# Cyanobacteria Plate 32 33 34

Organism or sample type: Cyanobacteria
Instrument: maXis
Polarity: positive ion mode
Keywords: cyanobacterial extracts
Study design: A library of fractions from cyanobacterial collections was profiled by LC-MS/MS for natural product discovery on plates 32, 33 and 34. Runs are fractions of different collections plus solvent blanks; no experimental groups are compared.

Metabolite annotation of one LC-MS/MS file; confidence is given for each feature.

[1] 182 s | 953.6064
Dominant (20-100%): 488.298; 489.300
Intermediate (5-20%): 953.606 [C52H86N2NaO12+ (precursor)]; 413.287; 412.285 [C26H38NO3+]; 490.303; 430.294; 337.254 [C24H33O+]; 932.625
Minor (0-5%): 466.315; 431.301; 467.319 [C23H47O9+]; 504.263; 483.339; 933.635; 468.313; 931.602; 484.350
ID: Ion formula C52H86N2NaO12+; adduct and structure open. Likely class: Steroids and steroid derivatives.

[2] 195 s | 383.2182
Dominant (20-100%): 203.104 [C11H16NaO2+]; 204.105
Intermediate (5-20%): 221.115 [C11H18NaO3+]; 383.219 [C22H32NaO4+ (precursor)]; 305.142
Minor (0-5%): 244.131
ID: Ion formula C22H32NaO4+; adduct and structure open.

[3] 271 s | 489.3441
Dominant (20-100%): 256.167 [C15H23NNaO+]
Intermediate (5-20%): 257.170; 254.098; 274.179; 172.097
Minor (0-5%): 371.162; 194.081; 413.264; 186.116; 258.173
ID: C30H46N2NaO2+; most likely C15H23NO as [2M+Na]+. No structure assigned. Likely class: Benzene and substituted derivatives. This ion alone may not settle the call.

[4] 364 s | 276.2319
Dominant (20-100%): 177.163 [C13H21+ loss of C5H9NO]; 194.190 [C13H24N+ loss of C5H6O]; 149.023; 121.101 [C9H13+]; 195.192
Intermediate (5-20%): 135.116 [C10H15+]; 178.167; 276.233 [C18H30NO+ (precursor)]; 191.143 [C13H19O+ loss of C5H11N]; 107.085 [C8H11+]; 151.149 [C11H19+]; 109.101 [C8H13+]; 126.124; 149.132 [C11H17+]; 100.076 [C5H10NO+]
Minor (0-5%): 175.147; 112.076 [C6H10NO+]; 154.125
ID: Ion formula C18H30NO+; adduct and structure open.

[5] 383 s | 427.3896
Dominant (20-100%): 324.325 [C21H42NO+]; 325.327; 427.390 [C25H51N2O3+ (precursor)]
Intermediate (5-20%): 193.088; 367.226; 324.405; 323.192
ID: Ion formula C25H51N2O3+; adduct and structure open.
Possible structures for C25H50N2O3 [M+H]+ (probability): carboxymethyl-dimethyl-[3-(octadecanoylamino)propyl]azanium, CCCCCCCCCCCCCCCCCC(=O)NCCC[N+](C)(C)CC(=O)[O-] (0.17); other (0.83)

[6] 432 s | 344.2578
Dominant (20-100%): 189.162 [C14H21+]; 215.142 [C15H19O+]; 187.149 [C14H19+]; 326.246 [C22H32NO+ loss of H2O]; 133.100 [C10H13+]; 131.084 [C10H11+]
Intermediate (5-20%): 232.167; 173.130; 145.101 [C11H13+]; 95.085 [C7H11+]; 105.070 [C8H9+]; 344.256 [C22H34NO2+ (precursor)]; 147.115; 327.250; 117.070 [C9H9+]; 119.086 [C9H11+]; 175.147 [C13H19+]; 143.085 [C11H11+]
ID: Best ion formula, uncertain: C22H34NO2+.

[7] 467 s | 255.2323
Dominant (20-100%): 219.209 [C16H27+ loss of 2 H2O]; 237.221 [C16H29O+ loss of H2O]; 135.116 [C10H15+]; 149.131; 172.096; 139.112 [C9H15O+]; 163.148; 125.096 [C8H13O+]; 167.143 [C11H19O+ loss of C5H12O]; 153.128 [C10H17O+]
Intermediate (5-20%): 220.213; 107.086 [C8H11+]; 121.100 [C9H13+]; 109.101 [C8H13+]; 181.157; 97.064 [C6H9O+]; 177.165 [C13H21+ loss of C3H10O2]; 123.116 [C9H15+]
ID: Ion formula C16H31O2+; adduct and structure open.

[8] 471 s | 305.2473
Dominant (20-100%): 305.246 [C20H33O2+ (precursor)]; 259.241 [C19H31+ loss of CH2O2]; 135.117 [C10H15+]; 149.132 [C11H17+]; 163.147 [C12H19+]
Intermediate (5-20%): 109.101 [C8H13+]; 121.101 [C9H13+]; 177.163 [C13H21+]; 203.181; 136.121; 235.167; 107.085 [C8H11+]; 287.234; 175.147 [C13H19+]; 93.069 [C7H9+]; 105.072; 91.056; 178.162
ID: Ion formula C20H33O2+; adduct and structure open.

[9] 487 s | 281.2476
Dominant (20-100%): 245.227 [C18H29+ loss of 2 H2O]; 263.237 [C18H31O+ loss of H2O]; 161.132; 133.101 [C10H13+]; 147.117 [C11H15+]; 149.131 [C11H17+]; 95.085 [C7H11+]; 109.102 [C8H13+]; 111.116 [C8H15+]; 181.159 [C12H21O+]; 163.148 [C12H19+]; 165.127 [C11H17O+]; 151.113 [C10H15O+]; 221.224; 119.085 [C9H11+]
Intermediate (5-20%): 105.070 [C8H9+]; 107.086 [C8H11+]; 121.101 [C9H13+]
ID: Ion formula C18H33O2+; adduct and structure open.

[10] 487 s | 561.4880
Dominant (20-100%): 263.236 [C18H31O+]; 561.487 [C36H65O4+ (precursor)]; 245.228 [C18H29+]; 264.241; 111.116 [C8H15+]; 161.132 [C12H17+]
Intermediate (5-20%): 281.246 [C18H33O2+]; 543.479 [C36H63O3+ loss of H2O]; 179.142 [C12H19O+]; 147.116 [C11H15+]; 193.157; 246.227; 165.128 [C11H17O+]; 95.085 [C7H11+]; 175.149; 133.101 [C10H13+]; 119.086 [C9H11+]; 282.250
ID: Ion formula C36H65O4+; adduct and structure open. Likely class: Fatty Acyls.

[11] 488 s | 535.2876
Dominant (20-100%): 535.289 [C27H44NaO9+ (precursor)]; 341.209 [C20H30NaO3+]; 199.057 [C7H12NaO5+]
Intermediate (5-20%): 517.276 [C27H42NaO8+ loss of H2O]; 221.189 [C15H25O+]; 342.210; 435.201 [C21H32NaO8+]; 233.153 [C15H21O2+]
Minor (0-5%): 200.062; 296.088; 518.279; 181.048 [C7H10NaO4+]; 237.075; 123.081 [C8H11O+]; 359.217 [C20H32NaO4+]; 151.039 [C8H7O3+]; 333.240; 133.100 [C10H13+]
ID: C27H44NaO9+; most likely C27H44O9 as [M+Na]+. No structure assigned.

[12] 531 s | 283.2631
Dominant (20-100%): 247.241 [C18H31+ loss of 2 H2O]; 265.252 [C18H33O+ loss of H2O]; 149.131; 153.126; 163.148; 139.111 [C9H15O+]; 167.142 [C11H19O+]; 135.118; 107.086 [C8H11+]; 181.159 [C12H21O+]; 266.252; 177.164; 195.173 [C13H23O+ loss of C5H12O]
Intermediate (5-20%): 191.179; 121.101 [C9H13+]; 109.101 [C8H13+]; 125.096 [C8H13O+]; 185.151
ID: Ion formula C18H35O2+; adduct and structure open.
